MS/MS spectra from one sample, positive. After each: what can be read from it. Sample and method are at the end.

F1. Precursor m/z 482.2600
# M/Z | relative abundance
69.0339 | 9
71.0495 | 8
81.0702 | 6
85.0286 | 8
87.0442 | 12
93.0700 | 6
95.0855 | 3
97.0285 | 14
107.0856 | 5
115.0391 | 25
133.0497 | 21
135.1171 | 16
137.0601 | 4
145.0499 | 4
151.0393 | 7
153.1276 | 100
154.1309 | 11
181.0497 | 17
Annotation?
C21H40NO11+; most likely C21H36O11 as [M+NH4]+. No structure assigned. It comes off at 127 s.
Candidates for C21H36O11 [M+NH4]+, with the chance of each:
  C=CC1(C)CCC(C(C)(C)OC2OC(COC3OCC(O)(CO)C3O)C(O)C(O)C2O)O1 (0.13)
  CC1(C)C2CCC(O)(COC3OC(COC4OCC(O)(CO)C4O)C(O)C(O)C3O)C1C2 (0.04)
  CC1(C)OC2(C)CCC1CC2OC1OC(COC2OCC(O)(CO)C2O)C(O)C(O)C1O (0.04)
  Linalool oxide D 3-[apiosyl-(1->6)-glucoside], C=CC1(C)CCC(OC2OC(COC3OCC(O)(CO)C3O)C(O)C(O)C2O)C(C)(C)O1 (0.04)
  something else (0.75)
Peak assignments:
  181.0497: C9H9O4+
  153.1276: C10H17O+
  151.0393: C8H7O3+
  145.0499: C6H9O4+
  137.0601: C8H9O2+
  135.1171: C10H15+
  133.0497: C5H9O4+
  115.0391: C5H7O3+
  107.0856: C8H11+
  97.0285: C5H5O2+
  93.0700: C7H9+
  87.0442: C4H7O2+
  85.0286: C4H5O2+
  81.0702: C6H9+
  71.0495: C4H7O+
  69.0339: C4H5O+

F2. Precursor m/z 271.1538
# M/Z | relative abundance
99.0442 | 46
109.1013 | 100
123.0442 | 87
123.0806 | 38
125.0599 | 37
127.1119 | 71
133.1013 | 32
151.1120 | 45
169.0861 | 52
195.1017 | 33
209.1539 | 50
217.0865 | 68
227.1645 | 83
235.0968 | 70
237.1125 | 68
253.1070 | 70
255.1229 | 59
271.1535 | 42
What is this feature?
Ion formula C14H23O5+; adduct and structure open. This ion alone may not settle the call. It comes off at 127 s.
Peak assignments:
  271.1535: C14H23O5+ (precursor)
  255.1229: C13H19O5+
  237.1125: C13H17O4+
  227.1645: C13H23O3+
  209.1539: C13H21O2+
  195.1017: C11H15O3+
  169.0861: C9H13O3+
  151.1120: C10H15O+
  133.1013: C10H13+
  127.1119: C8H15O+
  125.0599: C7H9O2+
  123.0442: C7H7O2+
  109.1013: C8H13+
  99.0442: C5H7O2+

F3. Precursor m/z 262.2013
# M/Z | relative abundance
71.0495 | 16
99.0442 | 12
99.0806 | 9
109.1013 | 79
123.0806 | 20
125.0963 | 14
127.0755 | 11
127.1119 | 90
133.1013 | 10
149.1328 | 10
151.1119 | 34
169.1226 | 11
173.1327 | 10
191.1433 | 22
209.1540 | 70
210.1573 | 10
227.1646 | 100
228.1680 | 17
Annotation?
C13H28NO4+; most likely C13H24O4 as [M+NH4]+. No structure assigned. It comes off at 128 s.
Candidates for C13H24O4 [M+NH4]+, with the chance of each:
  CC(=O)CCC(O)C1(C)CCC(C(C)(C)O)O1 (0.11)
  something else (0.89)
Peak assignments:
  227.1646: C13H23O3+
  209.1540: C13H21O2+
  191.1433: C13H19O+
  173.1327: C13H17+
  169.1226: C10H17O2+
  151.1119: C10H15O+
  149.1328: C11H17+
  133.1013: C10H13+
  127.1119: C8H15O+
  127.0755: C7H11O2+
  109.1013: C8H13+
  99.0806: C6H11O+
  99.0442: C5H7O2+
  71.0495: C4H7O+

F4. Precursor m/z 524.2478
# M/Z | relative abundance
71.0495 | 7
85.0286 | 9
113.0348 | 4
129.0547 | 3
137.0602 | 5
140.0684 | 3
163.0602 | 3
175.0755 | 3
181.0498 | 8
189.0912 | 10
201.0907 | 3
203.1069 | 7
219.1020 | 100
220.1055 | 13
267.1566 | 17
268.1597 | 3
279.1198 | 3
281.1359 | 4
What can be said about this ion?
C26H38NO10+; most likely C26H34O10 as [M+NH4]+. No structure assigned. Class: Lignan glycosides. It comes off at 128 s.
Candidates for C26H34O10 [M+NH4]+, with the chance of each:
  Aviculin, COc1cc(C2c3cc(O)c(OC)cc3CC(CO)C2COC2OC(C)C(O)C(O)C2O)ccc1O (0.30)
  COc1cc(C2c3cc(O)c(OC)cc3CC(COC3OC(C)C(O)C(O)C3O)C2CO)ccc1O (in silico) (0.06)
  something else (0.64)
Peak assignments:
  219.1020: C13H15O3+
  203.1069: C13H15O2+
  189.0912: C12H13O2+
  181.0498: C9H9O4+
  137.0602: C8H9O2+
  85.0286: C4H5O2+
  71.0495: C4H7O+

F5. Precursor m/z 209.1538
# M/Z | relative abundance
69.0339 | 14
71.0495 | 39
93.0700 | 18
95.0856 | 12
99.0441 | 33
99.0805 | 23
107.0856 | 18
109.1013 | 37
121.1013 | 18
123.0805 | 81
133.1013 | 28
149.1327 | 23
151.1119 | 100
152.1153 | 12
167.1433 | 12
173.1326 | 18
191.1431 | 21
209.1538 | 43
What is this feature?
Ion formula C13H21O2+; adduct and structure open. It comes off at 127 s.
Peak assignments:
  209.1538: C13H21O2+ (precursor)
  191.1431: C13H19O+
  173.1326: C13H17+
  167.1433: C11H19O+
  151.1119: C10H15O+
  149.1327: C11H17+
  133.1013: C10H13+
  109.1013: C8H13+
  107.0856: C8H11+
  99.0805: C6H11O+
  99.0441: C5H7O2+
  95.0856: C7H11+
  93.0700: C7H9+
  71.0495: C4H7O+
  69.0339: C4H5O+

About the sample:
Species: Homo sapiens
Acquired on: Q Exactive
Extract: ethanol-water (9:1)
Material: arm skin swab
Time: day 7
Method: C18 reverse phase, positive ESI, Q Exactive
Tags: SEED, untargeted metabolomics, fecal
Repository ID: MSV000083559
